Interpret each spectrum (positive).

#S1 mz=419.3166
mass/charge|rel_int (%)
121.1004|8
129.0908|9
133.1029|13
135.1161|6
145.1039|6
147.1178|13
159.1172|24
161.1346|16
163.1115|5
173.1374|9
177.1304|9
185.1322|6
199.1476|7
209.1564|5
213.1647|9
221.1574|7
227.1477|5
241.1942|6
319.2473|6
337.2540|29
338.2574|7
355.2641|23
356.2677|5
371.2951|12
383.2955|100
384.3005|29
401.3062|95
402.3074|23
Assigned ions: 401.3062 C26H41O3+, 383.2955 C26H39O2+, 337.2540 C24H33O+. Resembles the [M+H-H2O]+ spectrum of Muricholic acid (CC(CCC(=O)O)C1CCC2C3C(O)C(O)C4CC(O)CCC4(C)C3CCC12C, m/z 391.2843); the precursor differs by +C2H4. Ion formula C26H43O4+. The link is tentative. Retention time: 6.6 min.

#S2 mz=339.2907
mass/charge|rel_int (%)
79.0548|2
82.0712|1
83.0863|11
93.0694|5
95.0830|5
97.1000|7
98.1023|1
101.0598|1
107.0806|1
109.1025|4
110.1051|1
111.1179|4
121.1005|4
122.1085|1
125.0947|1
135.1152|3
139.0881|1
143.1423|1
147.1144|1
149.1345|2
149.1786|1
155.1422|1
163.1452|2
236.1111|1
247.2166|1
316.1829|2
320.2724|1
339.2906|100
Main product ions: 121.1005 C9H13+, 111.1179 C8H15+, 109.1025 C8H13+, 97.1000 C7H13+, 93.0694 C7H9+, 83.0863 C6H11+. Composition C21H39O3+; not identified further. Retention time: 9.7 min.

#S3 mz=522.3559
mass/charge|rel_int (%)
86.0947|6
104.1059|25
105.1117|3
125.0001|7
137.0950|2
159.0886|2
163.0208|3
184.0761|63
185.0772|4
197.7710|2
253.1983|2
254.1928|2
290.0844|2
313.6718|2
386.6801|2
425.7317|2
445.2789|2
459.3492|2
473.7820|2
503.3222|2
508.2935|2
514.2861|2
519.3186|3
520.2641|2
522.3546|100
Diagnostic: 104.1059 choline. [M+H]+ of C26H52NO7P. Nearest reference: LPC 18:1; the fit is partial. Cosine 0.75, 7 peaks. Retention time: 7.8 min.

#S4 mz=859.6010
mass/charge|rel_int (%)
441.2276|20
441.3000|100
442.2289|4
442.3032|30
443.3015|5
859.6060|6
Composition C52H84NaO8+; not identified further. Retention time: 8.2 min.
Structure candidates for C26H42O4 [2M+Na]+, most likely first: Diisononyl phthalate, CC(C)CCCCCCOC(=O)c1ccccc1C(=O)OCCCCCCC(C)C: 30%; Bis(3,5,5-trimethylhexyl) phthalate, CC(CCOC(=O)c1ccccc1C(=O)OCCC(C)CC(C)(C)C)CC(C)(C)C: 11%; Dinonyl phthalate, CCCCCCCCCOC(=O)c1ccccc1C(=O)OCCCCCCCCC: 10%; bis(2,4-dimethylheptyl) benzene-1,2-dicarboxylate, CCCC(C)CC(C)COC(=O)c1ccccc1C(=O)OCC(C)CC(C)CCC: 8%; bis(2,6-dimethylheptyl) benzene-1,2-dicarboxylate, CC(C)CCCC(C)COC(=O)c1ccccc1C(=O)OCC(C)CCCC(C)C: 4%; other: 37%

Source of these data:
Organism: Mus musculus
Mass spectrometer: maXis
Preparation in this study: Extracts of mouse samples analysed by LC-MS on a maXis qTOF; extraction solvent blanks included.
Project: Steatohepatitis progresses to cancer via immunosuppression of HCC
